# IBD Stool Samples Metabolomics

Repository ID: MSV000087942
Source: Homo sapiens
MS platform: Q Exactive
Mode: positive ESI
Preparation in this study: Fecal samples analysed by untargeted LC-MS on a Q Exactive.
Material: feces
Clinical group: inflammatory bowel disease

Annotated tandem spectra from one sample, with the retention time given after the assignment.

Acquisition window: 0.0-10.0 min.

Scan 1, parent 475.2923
70.0655: 622 C4H8N+, 72.0811: 86 C4H10N+, 120.0811: 214 C8H10N+, 219.1498: 90 C13H19N2O+, 229.1549: 1000 C11H21N2O3+, 230.1585: 124, 307.1300: 66 C15H19N2O5+
Call: Ion C25H39N4O5+, likely [M+H]+ of C25H38N4O5; structure open. Eluted at 3.1 min.
Ranked candidates for C25H38N4O5 [M+H]+: CCC(C)C(NC(=O)C1CCCN1C(=O)C(Cc1ccccc1)NC(=O)C(N)C(C)C)C(=O)O (in silico) (0.08); CC(C)CC(NC(=O)C1CCCN1C(=O)C(Cc1ccccc1)NC(=O)C(N)C(C)C)C(=O)O (in silico) (0.07); other (0.85)

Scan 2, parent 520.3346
87.0442: 85 C4H7O2+, 89.0598: 1000 C4H9O2+ from *CCOCCO, 90.0632: 42, 133.0863: 594 C6H13O3+ from *CCOCCOCCO, 177.1125: 139 C8H17O4+ from *CCOCCOCCOCCO
Call: Putatively undecaethylene glycol (C22H46O12, [M+NH4]+): OCCOCCOCCOCCOCCOCCOCCOCCOCCOCCOCCO. Eluted at 2.7 min.

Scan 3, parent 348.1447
82.9451: 53, 91.8885: 43, 147.0446: 99 C9H7O2+, 166.0506: 57 C8H8NO3+, 253.0858: 124 C16H13O3+ (loss of C2H9NO3), 267.1023: 73 C17H15O3+ (loss of CH7NO3), 277.0861: 335 C18H13O3+ (loss of H9NO3), 295.0969: 1000 C18H15O4+ (loss of 2 H2O + NH3), 296.1003: 267, 313.1072: 65 C18H17O5+ (loss of H2O + NH3)
Call: Ion C18H22NO6+, likely [M+NH4]+ of C18H18O6; structure open. Eluted at 3.0 min.
Ranked candidates for C18H18O6 [M+NH4]+: O=C(O)CCc1ccc(Oc2cc(CCC(=O)O)ccc2O)cc1 (0.09); O=C(O)CCc1ccc(O)c(-c2cc(CCC(=O)O)ccc2O)c1 (0.08); O=C(O)CC(c1cccc(O)c1)C(CC(=O)O)c1cccc(O)c1 (in silico) (0.03); other (0.80)

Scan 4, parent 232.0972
91.0543: 194 C7H7+, 158.0966: 158 C11H12N+ (loss of C2H2O3), 186.0918: 1000 C12H12NO+ (loss of CH2O2), 187.0952: 137, 232.0968: 41 C13H14NO3+ precursor
Call: Ion C13H14NO3+, likely [M+H]+ of C13H13NO3; structure open. Eluted at 3.0 min.

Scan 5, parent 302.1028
107.0494: 564 C7H7O+, 124.0760: 110 C7H10NO+, 131.0859: 42 C10H11+, 136.0398: 1000 C7H6NO2+, 137.0433: 78, 154.0502: 312 C7H8NO3+, 180.1023: 350, 211.1488: 75, 239.1796: 47, 285.1849: 104
Call: Ion C16H16NO5+, likely [M+H]+ of C16H15NO5; structure open. Eluted at 3.1 min.

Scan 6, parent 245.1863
55.0547: 51 C4H7+, 72.0811: 1000 C4H10N+, 86.0966: 801 C5H12N+, 124.0873: 147, 132.1024: 192 C6H14NO2+, 146.1179: 864 C7H16NO2+ (loss of C5H9NO), 147.1213: 64, 185.1648: 53 C10H21N2O+ (loss of C2H4O2), 211.1334: 53, 245.1862: 91 C12H25N2O3+ precursor
Call: Ion C12H25N2O3+, likely [M+H]+ of C12H24N2O3; structure open. Eluted at 2.5 min.

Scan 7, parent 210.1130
80.9481: 89, 87.0442: 136 C4H7O2+, 123.0808: 91 C8H11O+ (loss of C3H5NO2), 124.0761: 1000 C7H10NO+ (loss of C4H6O2), 125.0794: 69, 164.1072: 179 C10H14NO+ (loss of CH2O2), 165.0914: 89 C10H13O2+ (loss of CH3NO), 192.1024: 180 C11H14NO2+ (loss of H2O), 193.0864: 65 C11H13O3+ (loss of NH3), 210.1129: 497 C11H16NO3+ precursor
Call: Ion C11H16NO3+, likely [M+H]+ of C11H15NO3; structure open. Eluted at 3.0 min.

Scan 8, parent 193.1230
89.0598: 233, 91.0544: 360 C7H7+, 105.0702: 172 C8H9+ (loss of C4H8O2), 119.0495: 270 C8H7O+ (loss of C4H10O), 133.1016: 1000 C10H13+ (loss of C2H4O2), 135.0445: 204 C8H7O2+ (loss of C4H10), 147.1173: 250 C11H15+ (loss of CH2O2), 149.0964: 195 C10H13O+ (loss of C2H4O), 175.1120: 331 C12H15O+ (loss of H2O), 193.1230: 266 C12H17O2+ precursor
Call: The ion is C12H17O2+. Eluted at 2.7 min.

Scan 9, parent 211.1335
71.0495: 468 C4H7O+, 91.0543: 325 C7H7+, 105.0701: 129 C8H9+, 131.0860: 164 C10H11+ (loss of C2H8O3), 133.1016: 1000 C10H13+ (loss of C2H6O3), 134.1047: 118, 147.1172: 253 C11H15+ (loss of CH2O2 + H2O), 151.1120: 145 C10H15O+ (loss of C2H4O2), 175.1122: 305 C12H15O+ (loss of 2 H2O), 193.1229: 381 C12H17O2+ (loss of H2O)
Call: Ion C12H19O3+, likely [M+H]+ of C12H18O3; structure open. Eluted at 2.6 min.
Ranked candidates for C12H18O3 [M+H]+: Jasmonic acid, CCC=CCC1C(=O)CCC1CC(=O)O (0.40); other (0.60)

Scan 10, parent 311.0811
92.0496: 178 C6H6N+, 108.0446: 341 C6H6NO+, 155.0693: 52, 156.0116: 657 C6H6NO2S+, 156.0770: 717 C6H10N3O2+, 157.0150: 44, 157.0802: 48, 218.0232: 121 C6H8N3O4S+ (loss of C6H7N), 245.1036: 172 C12H13N4O2+ (loss of H2O2S), 311.0811: 1000 C12H15N4O4S+ precursor
Call: [M+H]+, C12H14N4O4S, COc1cc(NS(=O)(=O)c2ccc(N)cc2)nc(OC)n1, Sulfadimethoxine [level 2] Could also be Sulfadoxine (COc1ncnc(NS(=O)(=O)c2ccc(N)cc2)c1OC). Eluted at 3.4 min.

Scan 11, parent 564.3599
87.0442: 109 C4H7O2+, 89.0598: 1000 C4H9O2+, 133.0863: 495 C6H13O3+, 177.1125: 111 C8H17O4+
Call: Tentative: dodecaethylene glycol (C24H50O13, [M+NH4]+), O(CCOCCOCCOCCO)CCOCCOCCOCCOCCOCCOCCOCCO, or a close isomer. Eluted at 2.7 min.

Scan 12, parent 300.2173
60.0814: 118 C3H10N+, 69.0704: 102 C5H9+, 85.0286: 1000 C4H5O2+, 89.0599: 104, 111.1173: 99 C8H15+, 139.1122: 185 C9H15O+, 171.0660: 63 C8H11O4+, 241.1442: 111 C13H21O4+ (loss of C3H9N), 283.1752: 47, 300.2171: 470 C16H30NO4+ precursor
Call: Lipid: CAR 9:1 (C16H29NO4, [M+H]+). Eluted at 3.3 min.

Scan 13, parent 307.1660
90.9767: 56, 126.0917: 52 C7H12NO+, 136.0762: 101 C8H10NO+, 138.0919: 302 C8H12NO+, 152.0708: 151 C8H10NO2+, 164.0708: 1000 C9H10NO2+, 165.0744: 105, 170.0816: 45 C8H12NO3+, 174.0587: 43, 182.0816: 247 C9H12NO3+
Call: The ion is C16H23N2O4+. Eluted at 2.8 min.

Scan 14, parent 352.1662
120.0814: 165 C8H10N+, 130.0655: 296 C9H8N+, 132.0812: 256 C9H10N+, 144.0813: 257 C10H10N+, 146.0603: 174 C9H8NO+, 159.0919: 1000 C10H11N2+, 160.0433: 108, 170.0601: 174 C11H8NO+, 335.1390: 320 C20H19N2O3+ (loss of NH3), 336.1431: 115
Call: Tentative: Trp-Phe (C20H21N3O3, [M+H]+), c1ccc2[nH]cc(CC(N)C(=O)NC(Cc3ccccc3)C(=O)O)c2c1, or a close isomer. Eluted at 2.9 min.

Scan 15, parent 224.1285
113.9640: 249, 124.0763: 110 C7H10NO+, 141.9590: 303, 150.0916: 1000 C9H12NO+ (loss of C3H6O2), 155.9750: 145, 159.9694: 192, 168.1022: 82 C9H14NO2+ (loss of C3H4O), 177.9568: 93, 200.9730: 187, 224.1285: 310 C12H18NO3+ precursor
Call: The ion is C12H18NO3+. Eluted at 2.8 min.

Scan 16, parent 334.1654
107.0493: 277 C7H7O+, 133.0652: 493 C9H9O+, 134.0685: 49, 145.0653: 99 C10H9O+, 161.0600: 58 C10H9O2+, 187.0758: 199 C12H11O2+, 205.0862: 127 C12H13O3+, 263.1067: 171 C18H15O2+ (loss of H9NO3), 281.1174: 1000 C18H17O3+ (loss of 2 H2O + NH3), 282.1208: 186
Call: Ion C18H24NO5+, likely [M+NH4]+ of C18H20O5; structure open. Eluted at 3.0 min.

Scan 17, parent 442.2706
72.0811: 501 C4H10N+, 107.0492: 138 C7H7O+, 205.1339: 187 C12H17N2O+, 206.1179: 1000 C12H16NO2+, 207.1213: 117, 220.1333: 79 C13H18NO2+, 276.2072: 77 C16H26N3O+, 277.1912: 76 C16H25N2O2+, 294.2177: 55 C16H28N3O2+, 442.2702: 425 C25H36N3O4+ precursor
Call: Ion C25H36N3O4+, likely [M+H]+ of C25H35N3O4; structure open. Eluted at 2.6 min.
Ranked candidates for C25H35N3O4 [M+H]+: NCCCCN(CCCNC(=O)CCc1ccc(O)cc1)C(=O)CCc1ccc(O)cc1 (in silico) (0.17); O=C(CCc1ccc(O)cc1)NCCCCNCCCNC(=O)CCc1ccc(O)cc1 (in silico) (0.03); other (0.80)

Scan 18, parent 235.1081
147.0921: 97 C9H11N2+ (loss of C3H4O3), 161.1077: 27 C10H13N2+ (loss of C2H2O3), 189.1028: 110 C11H13N2O+ (loss of CH2O2), 191.0820: 453 C10H11N2O2+ (loss of C2H4O), 192.0858: 36, 217.0974: 646 C12H13N2O2+ (loss of H2O), 218.1011: 82, 235.1079: 1000 C12H15N2O3+ precursor
Call: The ion is C12H15N2O3+. Eluted at 2.7 min.

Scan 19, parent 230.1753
97.0649: 184 C6H9O+, 137.0966: 135 C9H13O+ (loss of C3H11NO2), 149.1327: 366 C11H17+ (loss of CH7NO3), 166.1591: 193 C11H20N+ (loss of CH2O2 + H2O), 167.1435: 181 C11H19O+ (loss of CH5NO2), 177.1276: 239 C12H17O+ (loss of 2 H2O + NH3), 186.0919: 127, 195.1386: 312 C12H19O2+ (loss of H2O + NH3), 212.1649: 1000 C12H22NO2+ (loss of H2O), 213.1686: 170
Call: The ion is C12H24NO3+. Eluted at 3.5 min.

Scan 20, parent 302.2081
75.0556: 66 C2H7N2O+, 86.0965: 688 C5H12N+, 124.0759: 68 C7H10NO+, 132.1023: 158 C6H14NO2+, 143.1182: 1000 C7H15N2O+, 144.1213: 65, 171.1131: 166 C8H15N2O2+, 180.1022: 257
Call: Ion C14H28N3O4+, likely [M+H]+ of C14H27N3O4; structure open. Eluted at 2.5 min.
Ranked candidates for C14H27N3O4 [M+H]+: Gly-Ile-Ile, CCC(C)C(NC(=O)C(NC(=O)CN)C(C)CC)C(=O)O (0.17); Gly-Leu-Ile, CCC(C)C(NC(=O)C(CC(C)C)NC(=O)CN)C(=O)O (0.05); Gly-Ile-Leu, CCC(C)C(NC(=O)CN)C(=O)NC(CC(C)C)C(=O)O (0.04); other (0.74)

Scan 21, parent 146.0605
100.1122: 144, 118.0654: 1000 C8H8N+ (loss of CO), 119.0688: 95, 146.0604: 435 C9H8NO+ precursor
Call: The ion is C9H8NO+. Eluted at 2.9 min.

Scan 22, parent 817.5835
213.1642: 62 C16H21+, 241.1951: 41 C18H25+, 319.2423: 42 C24H31+, 337.2527: 83 C24H33O+, 355.2634: 1000 C24H35O2+, 356.2668: 253, 373.2740: 311 C24H37O3+, 374.2775: 80
Call: The ion is C48H81O10+. Class: Steroids and steroid derivatives. Eluted at 3.8 min.
Ranked candidates for C24H40O5 [2M+H]+: Muricholic acid, CC(CCC(=O)O)C1CCC2C3C(O)C(O)C4CC(O)CCC4(C)C3CCC12C (0.30); other (0.70)

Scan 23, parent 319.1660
124.0763: 57 C7H10NO+, 148.0760: 946 C9H10NO+, 149.0796: 69, 166.0865: 1000 C9H12NO2+, 167.0898: 100, 194.0817: 518 C10H12NO3+, 195.0856: 60, 273.1599: 293 C16H21N2O2+ (loss of CH2O2), 274.1637: 45, 301.1550: 142 C17H21N2O3+ (loss of H2O)
Call: Ion C17H23N2O4+, likely [M+H]+ of C17H22N2O4; structure open. Eluted at 3.2 min.

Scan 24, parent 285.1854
80.9482: 200, 93.0700: 185 C7H9+, 107.0858: 520 C8H11+, 119.0859: 184 C9H11+, 145.1013: 176 C11H13+, 183.1174: 256 C14H15+, 229.1227: 172 C15H17O2+ (loss of C4H8), 239.1793: 660 C18H23+ (loss of CH2O2), 240.1831: 193, 285.1848: 1000 C19H25O2+ precursor
Call: The ion is C19H25O2+. Eluted at 3.1 min.

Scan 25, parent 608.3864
87.0442: 120 C4H7O2+, 89.0598: 1000 C4H9O2+, 133.0863: 553 C6H13O3+, 177.1126: 112 C8H17O4+
Call: [M+NH4]+ of C26H54O14. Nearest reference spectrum HO-PEG13-OH, OCCOCCOCCOCCOCCOCCOCCOCCOCCOCCOCCOCCOCCO; the fit is partial, so an isomer is as likely. Eluted at 2.8 min.

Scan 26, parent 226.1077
90.9768: 151, 100.1122: 226, 134.0968: 138 C9H12N+ (loss of C2H4O4), 152.1073: 107 C9H14NO+ (loss of C2H2O3), 166.0865: 66 C9H12NO2+ (loss of C2H4O2), 180.1023: 1000 C10H14NO2+ (loss of CH2O2), 181.1057: 109, 198.1131: 240 C10H16NO3+ (loss of CO), 209.1654: 82, 226.1075: 50 C11H16NO4+ precursor
Call: The ion is C11H16NO4+. Eluted at 2.6 min.

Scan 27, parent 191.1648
57.0704: 166 C4H9+, 59.0496: 1000 C3H7O+, 110.0090: 57, 119.0494: 197, 128.0196: 360, 146.0300: 54
Call: Ion C10H23O3+, likely [M+H]+ of C10H22O3; structure open. Eluted at 3.6 min.
Ranked candidates for C10H22O3 [M+H]+: 1-(1-butoxypropan-2-yloxy)propan-2-ol, CCCCOCC(C)OCC(C)O (0.27); 2-(2-butoxypropoxy)propan-1-ol, CCCCOC(C)COC(C)CO (0.05); 3-(3-butoxypropoxy)propan-1-ol, CCCCOCCCOCCCO (in silico) (0.03); 1-(2-butoxypropoxy)propan-2-ol, CCCCOC(C)COCC(C)O (0.03); other (0.62)

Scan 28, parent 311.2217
67.0548: 242 C5H7+, 81.0701: 572 C6H9+, 93.0702: 258 C7H9+, 95.0857: 329 C7H11+, 109.1013: 338 C8H13+, 121.1015: 347 C9H13+, 147.1173: 234 C11H15+, 275.2005: 576 C18H27O2+ (loss of 2 H2O), 293.2113: 1000 C18H29O3+ (loss of H2O), 294.2154: 271
Call: The ion is C18H31O4+. Eluted at 3.7 min.

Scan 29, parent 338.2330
60.0812: 156 C3H10N+, 71.9576: 72, 80.9481: 84, 85.0286: 1000 C4H5O2+, 149.1328: 126 C11H17+, 185.1320: 73 C14H17+, 209.0793: 147, 268.2958: 72, 279.1591: 264 C16H23O4+ (loss of C3H9N), 338.2321: 413 C19H32NO4+ precursor
Call: CAR 12:3, C19H31NO4, [M+H]+; acylcarnitine by its class-specific fragments. Eluted at 3.7 min.
